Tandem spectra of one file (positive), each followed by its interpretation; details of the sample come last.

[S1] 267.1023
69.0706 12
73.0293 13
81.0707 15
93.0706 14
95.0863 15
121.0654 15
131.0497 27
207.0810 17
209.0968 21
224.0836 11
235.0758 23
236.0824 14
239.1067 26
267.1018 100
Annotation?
The ion is C17H15O3+. RT 17.1 min.
Fragment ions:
- 69.0706 C5H9+
- 73.0293 C3H5O2+
- 81.0707 C6H9+
- 93.0706 C7H9+
- 121.0654 C8H9O+
- 131.0497 C9H7O+
- 207.0810 C15H11O+ (C2H4O2 lost)
- 209.0968 C15H13O+ (C2H2O2 lost)
- 224.0836 C15H12O2+•
- 235.0758 C16H11O2+ (CH4O lost)
- 267.1018 precursor

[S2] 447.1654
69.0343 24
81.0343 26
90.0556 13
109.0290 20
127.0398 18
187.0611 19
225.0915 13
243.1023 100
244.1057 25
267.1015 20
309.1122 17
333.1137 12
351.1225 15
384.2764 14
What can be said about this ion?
C23H27O9+; most likely C23H26O9 as [M+H]+. No structure assigned. RT 17.0 min.
Fragment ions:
- 69.0343 C4H5O+
- 81.0343 C5H5O+
- 109.0290 C6H5O2+
- 127.0398 C6H7O3+
- 187.0611 C8H11O5+
- 225.0915 C15H13O2+
- 243.1023 C15H15O3+
- 333.1137 C21H17O4+

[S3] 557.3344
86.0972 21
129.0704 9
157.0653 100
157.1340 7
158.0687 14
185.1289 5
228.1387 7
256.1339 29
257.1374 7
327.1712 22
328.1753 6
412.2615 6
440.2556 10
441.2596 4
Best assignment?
C30H45N4O6+; most likely C30H44N4O6 as [M+H]+. No structure assigned. RT 17.3 min.
Fragment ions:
- 86.0972 C5H12N+
- 129.0704 C10H9+
- 157.0653 C11H9O+
- 157.1340 C8H17N2O+
- 185.1289 C9H17N2O2+
- 228.1387 C15H18NO+
- 256.1339 C16H18NO2+
- 327.1712 C19H23N2O3+
- 412.2615 C24H34N3O3+
- 440.2556 C25H34N3O4+
Possible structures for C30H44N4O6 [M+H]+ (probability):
- 0.30 Turnagainolide B, CCC(C)C1NC(=O)C(C)NC(=O)C(C(C)C)NC(=O)CC(C=Cc2ccccc2)OC(=O)C(C(C)C)NC1=O
- 0.08 CCC(C)C(NC(=O)C(C)NC(=O)C(NC(=O)C=CC=Cc1ccccc1)C(C)C)C(=O)NC(C(=O)O)C(C)C (in silico)
- 0.62 not listed

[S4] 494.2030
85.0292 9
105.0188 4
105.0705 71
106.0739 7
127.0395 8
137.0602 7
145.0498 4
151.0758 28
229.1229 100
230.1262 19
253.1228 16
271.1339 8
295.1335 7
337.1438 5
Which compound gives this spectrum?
C24H32NO10+; most likely C24H28O10 as [M+NH4]+. No structure assigned. Likely class: Stilbenes. RT 16.8 min.
Fragment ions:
- 85.0292 C4H5O2+
- 105.0705 C8H9+
- 127.0395 C6H7O3+
- 137.0602 C8H9O2+
- 145.0498 C6H9O4+
- 151.0758 C9H11O2+
- 229.1229 C15H17O2+
- 253.1228 C17H17O2+
- 271.1339 C17H19O3+
- 295.1335 C19H19O3+

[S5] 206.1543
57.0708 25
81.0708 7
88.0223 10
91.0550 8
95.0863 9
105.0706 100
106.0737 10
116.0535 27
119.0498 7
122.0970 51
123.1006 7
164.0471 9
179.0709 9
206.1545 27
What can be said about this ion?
C13H20NO+; most likely C13H19NO as [M+H]+. No structure assigned. RT 17.1 min.
Fragment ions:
- 57.0708 C4H9+
- 81.0708 C6H9+
- 91.0550 C7H7+
- 95.0863 C7H11+
- 105.0706 C8H9+
- 119.0498 C8H7O+ (C5H13N lost)
- 122.0970 C8H12N+ (C5H8O lost)
- 206.1545 precursor

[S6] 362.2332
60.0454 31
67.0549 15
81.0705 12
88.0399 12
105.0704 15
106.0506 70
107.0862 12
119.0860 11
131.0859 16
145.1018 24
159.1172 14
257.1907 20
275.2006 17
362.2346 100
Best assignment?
The ion is C21H32NO4+. RT 16.9 min.
Fragment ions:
- 60.0454 C2H6NO+
- 67.0549 C5H7+
- 81.0705 C6H9+
- 88.0399 C3H6NO2+
- 105.0704 C8H9+
- 106.0506 C3H8NO3+
- 107.0862 C8H11+
- 119.0860 C9H11+
- 131.0859 C10H11+
- 145.1018 C11H13+
- 159.1172 C12H15+
- 257.1907 C18H25O+
- 362.2346 precursor

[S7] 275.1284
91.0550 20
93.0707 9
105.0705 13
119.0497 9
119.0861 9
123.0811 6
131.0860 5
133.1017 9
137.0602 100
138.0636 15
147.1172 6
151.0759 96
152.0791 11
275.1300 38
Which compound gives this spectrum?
Level 3: C16H18O4 | [M+H]+ | COc1cc(O)cc(CCc2ccc(O)c(OC)c2)c1 or isomer. RT 16.7 min.
Fragment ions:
- 91.0550 C7H7+
- 93.0707 C7H9+
- 119.0497 C8H7O+
- 123.0811 C8H11O+
- 137.0602 C8H9O2+
- 151.0759 C9H11O2+
- 275.1300 precursor

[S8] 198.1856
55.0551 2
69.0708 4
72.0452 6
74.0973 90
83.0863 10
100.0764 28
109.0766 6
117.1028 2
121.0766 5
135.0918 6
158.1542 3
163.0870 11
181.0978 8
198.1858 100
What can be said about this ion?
The ion is C12H24NO+. RT 16.9 min.
Fragment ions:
- 72.0452 C3H6NO+
- 74.0973 C4H12N+
- 83.0863 C6H11+
- 100.0764 C5H10NO+ (C7H14 lost)
- 198.1858 precursor

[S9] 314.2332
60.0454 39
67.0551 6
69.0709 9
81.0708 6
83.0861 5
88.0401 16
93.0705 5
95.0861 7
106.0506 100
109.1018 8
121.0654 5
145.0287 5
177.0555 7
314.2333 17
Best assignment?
The ion is C17H32NO4+. RT 16.6 min.
Fragment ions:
- 60.0454 C2H6NO+
- 67.0551 C5H7+
- 69.0709 C5H9+
- 81.0708 C6H9+
- 83.0861 C6H11+
- 88.0401 C3H6NO2+
- 93.0705 C7H9+
- 95.0861 C7H11+
- 106.0506 C3H8NO3+
- 109.1018 C8H13+
- 121.0654 C8H9O+
- 314.2333 precursor

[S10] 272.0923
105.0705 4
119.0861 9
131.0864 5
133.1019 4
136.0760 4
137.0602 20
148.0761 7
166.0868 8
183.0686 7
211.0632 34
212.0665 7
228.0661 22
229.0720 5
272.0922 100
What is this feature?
C15H14NO4+; most likely C15H13NO4 as [M+H]+. No structure assigned. RT 16.7 min.
Fragment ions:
- 105.0705 C8H9+
- 119.0861 C9H11+
- 131.0864 C10H11+
- 136.0760 C8H10NO+
- 137.0602 C8H9O2+
- 148.0761 C9H10NO+
- 183.0686 C12H9NO+•
- 211.0632 C13H9NO2+•
- 228.0661 C13H10NO3+ (C2H4O lost)
- 272.0922 precursor

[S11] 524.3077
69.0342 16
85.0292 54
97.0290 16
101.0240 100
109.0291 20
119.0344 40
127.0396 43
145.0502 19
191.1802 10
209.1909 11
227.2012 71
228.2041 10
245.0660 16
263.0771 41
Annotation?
C24H46NO11+; most likely C24H42O11 as [M+NH4]+. No structure assigned. RT 17.4 min.
Fragment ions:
- 69.0342 C4H5O+
- 85.0292 C4H5O2+
- 97.0290 C5H5O2+
- 101.0240 C4H5O3+
- 109.0291 C6H5O2+
- 119.0344 C4H7O4+
- 127.0396 C6H7O3+
- 145.0502 C6H9O4+
- 191.1802 C14H23+
- 209.1909 C14H25O+
- 227.2012 C14H27O2+
- 245.0660 C10H13O7+
- 263.0771 C10H15O8+

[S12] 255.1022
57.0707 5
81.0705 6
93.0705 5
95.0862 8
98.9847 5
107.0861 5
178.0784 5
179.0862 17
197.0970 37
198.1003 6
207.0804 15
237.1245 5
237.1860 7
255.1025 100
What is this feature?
The ion is C16H15O3+. RT 16.7 min.
Fragment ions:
- 57.0707 C4H9+
- 81.0705 C6H9+
- 93.0705 C7H9+
- 107.0861 C8H11+
- 178.0784 C14H10+•
- 179.0862 C14H11+ (C2H4O3 lost)
- 197.0970 C14H13O+ (C2H2O2 lost)
- 255.1025 precursor

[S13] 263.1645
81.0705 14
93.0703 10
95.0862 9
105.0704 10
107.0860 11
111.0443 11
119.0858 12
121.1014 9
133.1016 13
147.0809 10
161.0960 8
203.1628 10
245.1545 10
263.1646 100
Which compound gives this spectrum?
The ion is C16H23O3+. RT 17.3 min.
Fragment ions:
- 81.0705 C6H9+
- 93.0703 C7H9+
- 95.0862 C7H11+
- 105.0704 C8H9+
- 107.0860 C8H11+
- 111.0443 C6H7O2+
- 119.0858 C9H11+
- 121.1014 C9H13+
- 133.1016 C10H13+
- 147.0809 C10H11O+
- 161.0960 C11H13O+
- 245.1545 C16H21O2+ (H2O lost)
- 263.1646 precursor

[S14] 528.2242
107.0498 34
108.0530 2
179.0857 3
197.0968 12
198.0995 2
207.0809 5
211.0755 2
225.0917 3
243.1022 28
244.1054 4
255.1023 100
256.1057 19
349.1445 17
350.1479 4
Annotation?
C28H34NO9+; most likely C28H30O9 as [M+NH4]+. No structure assigned. RT 17.2 min.
Fragment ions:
- 107.0498 C7H7O+
- 197.0968 C14H13O+
- 207.0809 C15H11O+
- 243.1022 C15H15O3+
- 255.1023 C16H15O3+
- 349.1445 C22H21O4+

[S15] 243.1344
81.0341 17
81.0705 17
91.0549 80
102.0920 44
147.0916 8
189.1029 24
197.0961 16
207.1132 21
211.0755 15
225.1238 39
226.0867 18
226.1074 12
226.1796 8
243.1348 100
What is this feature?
The ion is C11H19N2O4+. RT 17.4 min.
Fragment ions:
- 81.0341 C5H5O+
- 81.0705 C6H9+
- 91.0549 C7H7+
- 102.0920 C5H12NO+
- 147.0916 C9H11N2+ (C2H8O4 lost)
- 189.1029 C11H13N2O+ (3 H2O lost)
- 207.1132 C11H15N2O2+ (2 H2O lost)
- 225.1238 C11H17N2O3+ (H2O lost)
- 243.1348 precursor

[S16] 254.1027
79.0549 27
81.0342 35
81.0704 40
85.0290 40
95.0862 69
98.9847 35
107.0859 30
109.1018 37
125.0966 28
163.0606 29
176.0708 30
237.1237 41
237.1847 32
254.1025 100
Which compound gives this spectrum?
The ion is C12H16NO5+. This ion alone may not settle the call. RT 17.0 min.
Fragment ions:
- 79.0549 C6H7+
- 81.0342 C5H5O+
- 81.0704 C6H9+
- 85.0290 C4H5O2+
- 95.0862 C7H11+
- 107.0859 C8H11+
- 109.1018 C8H13+
- 125.0966 C8H13O+
- 163.0606 C6H11O5+ (C6H5N lost)
- 176.0708 C10H10NO2+ (C2H6O3 lost)
- 254.1025 precursor

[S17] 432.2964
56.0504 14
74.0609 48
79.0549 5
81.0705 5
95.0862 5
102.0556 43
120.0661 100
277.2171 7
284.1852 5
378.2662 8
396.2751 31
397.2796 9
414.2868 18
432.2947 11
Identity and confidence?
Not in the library, but it fragments like 3-hydroxyhexadecanoyl homoserine (CCCCCCCCCCCCCC(O)CC(=O)NC(CCO)C(=O)O) offset by +58.0055 = +C2H2O2. So [M+H]+ of C22H41NO7. The scaffold is a hypothesis. RT 16.8 min.
Fragment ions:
- 56.0504 C3H6N+
- 74.0609 C3H8NO+
- 79.0549 C6H7+
- 81.0705 C6H9+
- 95.0862 C7H11+
- 102.0556 C4H8NO2+
- 120.0661 C4H10NO3+
- 378.2662 C22H36NO4+ (3 H2O lost)
- 414.2868 C22H40NO6+ (H2O lost)
- 432.2947 precursor

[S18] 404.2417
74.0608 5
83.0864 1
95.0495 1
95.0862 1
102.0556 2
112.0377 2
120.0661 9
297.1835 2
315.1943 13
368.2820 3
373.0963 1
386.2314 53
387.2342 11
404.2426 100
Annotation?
C21H35NNaO5+; most likely C21H35NO5 as [M+Na]+. No structure assigned. RT 17.2 min.
Fragment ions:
- 74.0608 C3H8NO+
- 102.0556 C4H8NO2+
- 112.0377 C3H7NNaO2+
- 120.0661 C4H10NO3+
- 315.1943 C18H28NaO3+ (C3H7NO2 lost)
- 386.2314 C21H33NNaO4+ (H2O lost)
- 404.2426 precursor

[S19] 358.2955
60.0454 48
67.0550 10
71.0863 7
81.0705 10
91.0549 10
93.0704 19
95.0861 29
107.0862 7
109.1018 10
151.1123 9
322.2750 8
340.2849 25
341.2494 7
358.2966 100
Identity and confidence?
The ion is C20H40NO4+. RT 17.0 min.
Fragment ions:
- 60.0454 C2H6NO+
- 67.0550 C5H7+
- 71.0863 C5H11+
- 81.0705 C6H9+
- 91.0549 C7H7+
- 93.0704 C7H9+
- 95.0861 C7H11+
- 107.0862 C8H11+
- 109.1018 C8H13+
- 151.1123 C10H15O+
- 322.2750 C20H36NO2+ (2 H2O lost)
- 358.2966 precursor

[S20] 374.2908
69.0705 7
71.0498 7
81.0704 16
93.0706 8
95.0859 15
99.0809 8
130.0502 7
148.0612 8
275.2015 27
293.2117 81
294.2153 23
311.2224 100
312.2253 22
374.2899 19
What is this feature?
The ion is C20H40NO5+. RT 17.1 min.
Fragment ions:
- 69.0705 C5H9+
- 71.0498 C4H7O+
- 81.0704 C6H9+
- 93.0706 C7H9+
- 95.0859 C7H11+
- 99.0809 C6H11O+
- 275.2015 C18H27O2+ (C2H13NO3 lost)
- 293.2117 C18H29O3+ (C2H11NO2 lost)
- 311.2224 C18H31O4+ (C2H9NO lost)
- 374.2899 precursor

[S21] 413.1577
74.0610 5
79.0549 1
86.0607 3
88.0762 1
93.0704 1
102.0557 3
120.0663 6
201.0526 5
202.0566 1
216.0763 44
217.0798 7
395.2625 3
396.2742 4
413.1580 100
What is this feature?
C21H26NaO7+; most likely C21H26O7 as [M+Na]+. No structure assigned. RT 17.1 min.
Fragment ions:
- 201.0526 C10H10NaO3+
- 216.0763 C11H13NaO3+•
- 413.1580 precursor
Possible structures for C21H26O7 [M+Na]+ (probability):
- 0.07 C=CCc1cc(OC)c(OC(CO)C(O)c2ccc(O)c(OC)c2)c(OC)c1 (in silico)
- 0.06 C=CCc1cc(OC)c(OC(C)C(O)c2cc(O)c(O)c(OC)c2)c(OC)c1 (in silico)
- 0.87 not listed

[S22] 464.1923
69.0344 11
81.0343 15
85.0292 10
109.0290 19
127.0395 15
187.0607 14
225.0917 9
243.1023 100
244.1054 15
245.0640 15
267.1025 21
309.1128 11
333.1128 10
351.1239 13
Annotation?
C23H30NO9+; most likely C23H26O9 as [M+NH4]+. No structure assigned. RT 17.1 min.
Fragment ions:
- 69.0344 C4H5O+
- 81.0343 C5H5O+
- 85.0292 C4H5O2+
- 109.0290 C6H5O2+
- 127.0395 C6H7O3+
- 187.0607 C8H11O5+
- 225.0917 C15H13O2+
- 243.1023 C15H15O3+
- 267.1025 C17H15O3+
- 351.1239 C21H19O5+

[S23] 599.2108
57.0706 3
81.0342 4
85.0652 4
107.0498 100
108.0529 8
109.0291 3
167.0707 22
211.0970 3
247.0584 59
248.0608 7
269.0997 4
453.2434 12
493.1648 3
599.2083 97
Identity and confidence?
Not annotated. RT 16.9 min.

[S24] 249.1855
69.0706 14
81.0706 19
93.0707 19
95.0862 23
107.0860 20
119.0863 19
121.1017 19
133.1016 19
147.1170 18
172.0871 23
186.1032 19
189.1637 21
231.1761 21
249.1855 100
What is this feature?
The ion is C16H25O2+. RT 17.4 min.
Fragment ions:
- 69.0706 C5H9+
- 81.0706 C6H9+
- 93.0707 C7H9+
- 95.0862 C7H11+
- 107.0860 C8H11+
- 119.0863 C9H11+
- 121.1017 C9H13+
- 133.1016 C10H13+
- 147.1170 C11H15+
- 231.1761 C16H23O+ (H2O lost)
- 249.1855 precursor

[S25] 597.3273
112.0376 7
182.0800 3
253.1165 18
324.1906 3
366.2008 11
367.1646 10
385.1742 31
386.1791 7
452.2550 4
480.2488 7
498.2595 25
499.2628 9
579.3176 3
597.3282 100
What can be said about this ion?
C30H46N4NaO7+; most likely C30H46N4O7 as [M+Na]+. No structure assigned. RT 17.3 min.
Fragment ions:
- 112.0376 C3H7NNaO2+
- 182.0800 C7H13NNaO3+
- 324.1906 C14H27N3NaO4+
- 366.2008 C16H29N3NaO5+
- 367.1646 C19H24N2NaO4+
- 385.1742 C16H25N4O7+
- 452.2550 C24H35N3NaO4+
- 480.2488 C25H35N3NaO5+
- 498.2595 C25H37N3NaO6+ (C5H9NO lost)
- 579.3176 C30H44N4NaO6+ (H2O lost)
- 597.3282 precursor

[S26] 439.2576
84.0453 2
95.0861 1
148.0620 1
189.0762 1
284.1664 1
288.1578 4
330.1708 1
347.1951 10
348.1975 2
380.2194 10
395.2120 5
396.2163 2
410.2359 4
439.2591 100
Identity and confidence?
Unknown. RT 17.2 min.

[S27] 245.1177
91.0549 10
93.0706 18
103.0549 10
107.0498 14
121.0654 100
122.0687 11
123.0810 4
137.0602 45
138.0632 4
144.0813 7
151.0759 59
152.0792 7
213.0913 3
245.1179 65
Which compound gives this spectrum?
The ion is C15H17O3+. Likely class: Stilbenes. RT 16.7 min.
Fragment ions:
- 91.0549 C7H7+
- 93.0706 C7H9+
- 103.0549 C8H7+
- 107.0498 C7H7O+
- 121.0654 C8H9O+
- 123.0810 C8H11O+
- 137.0602 C8H9O2+
- 151.0759 C9H11O2+ (C6H6O lost)
- 245.1179 precursor

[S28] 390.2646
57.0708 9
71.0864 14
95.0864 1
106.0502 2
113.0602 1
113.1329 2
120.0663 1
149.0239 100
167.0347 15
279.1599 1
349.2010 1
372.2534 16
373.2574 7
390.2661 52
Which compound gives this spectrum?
The ion is C23H36NO4+. RT 17.2 min.
Fragment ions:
- 57.0708 C4H9+
- 71.0864 C5H11+
- 149.0239 C8H5O3+
- 167.0347 C8H7O4+
- 390.2661 precursor

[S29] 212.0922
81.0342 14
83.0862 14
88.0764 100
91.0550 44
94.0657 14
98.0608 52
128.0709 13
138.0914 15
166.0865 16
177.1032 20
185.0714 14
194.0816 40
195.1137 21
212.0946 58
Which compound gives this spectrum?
Unknown. RT 17.4 min.

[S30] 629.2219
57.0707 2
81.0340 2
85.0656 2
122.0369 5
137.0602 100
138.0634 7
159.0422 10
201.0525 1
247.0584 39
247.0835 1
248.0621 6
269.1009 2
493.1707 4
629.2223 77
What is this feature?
C30H38NaO13+; most likely C30H38O13 as [M+Na]+. No structure assigned. RT 16.9 min.
Fragment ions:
- 137.0602 C8H9O2+
- 159.0422 C8H8NaO2+
- 247.0584 C11H12NaO5+
- 629.2223 precursor

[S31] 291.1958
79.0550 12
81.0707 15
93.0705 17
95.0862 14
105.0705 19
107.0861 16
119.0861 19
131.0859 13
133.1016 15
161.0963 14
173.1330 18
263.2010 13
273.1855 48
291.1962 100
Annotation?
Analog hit: 8-[3-oxo-2-[(E)-pent-2-enyl]cyclopenten-1-yl]octanoic acid | CCC=CCC1=C(CCCCCCCC(=O)O)CCC1=O | [M+H]+ | delta -2.0157 | -H2. That gives C18H26O3 ([M+H]+). Probably two fewer hydrogens (one more ring or double bond); the site is not known. The formula is firmer than the structure. RT 17.3 min.
Fragment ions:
- 79.0550 C6H7+
- 81.0707 C6H9+
- 93.0705 C7H9+
- 95.0862 C7H11+
- 105.0705 C8H9+
- 107.0861 C8H11+
- 119.0861 C9H11+
- 131.0859 C10H11+
- 133.1016 C10H13+
- 161.0963 C11H13O+
- 173.1330 C13H17+
- 273.1855 C18H25O2+ (H2O lost)
- 291.1962 precursor

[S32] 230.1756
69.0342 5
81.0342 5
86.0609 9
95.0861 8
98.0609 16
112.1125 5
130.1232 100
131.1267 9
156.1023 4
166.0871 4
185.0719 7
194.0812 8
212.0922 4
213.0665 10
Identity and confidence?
Formula C12H23NO3, ion [M+H]+. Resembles Icaridin (CCC(C)OC(=O)N1CCCCC1CCO) but not peak for peak; possibly an isomer. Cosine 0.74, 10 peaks. RT 16.7 min.
Fragment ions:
- 95.0861 C7H11+
- 112.1125 C7H14N+
- 130.1232 C7H16NO+
- 156.1023 C8H14NO2+ (C4H10O lost)

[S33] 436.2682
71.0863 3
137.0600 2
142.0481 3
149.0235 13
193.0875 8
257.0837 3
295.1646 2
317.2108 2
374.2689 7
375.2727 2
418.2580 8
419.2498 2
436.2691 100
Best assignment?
C22H39NNaO6+; most likely C22H39NO6 as [M+Na]+. No structure assigned. RT 17.2 min.
Fragment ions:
- 71.0863 C5H11+
- 137.0600 C8H9O2+
- 142.0481 C4H9NNaO3+
- 149.0235 C8H5O3+
- 193.0875 C11H13O3+
- 317.2108 C18H30NaO3+
- 374.2689 C21H37NNaO3+ (CH2O3 lost)
- 418.2580 C22H37NNaO5+ (H2O lost)
- 436.2691 precursor

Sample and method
Species: Cyrtopodium glutiniferum
Instrument: Q Exactive Plus
Study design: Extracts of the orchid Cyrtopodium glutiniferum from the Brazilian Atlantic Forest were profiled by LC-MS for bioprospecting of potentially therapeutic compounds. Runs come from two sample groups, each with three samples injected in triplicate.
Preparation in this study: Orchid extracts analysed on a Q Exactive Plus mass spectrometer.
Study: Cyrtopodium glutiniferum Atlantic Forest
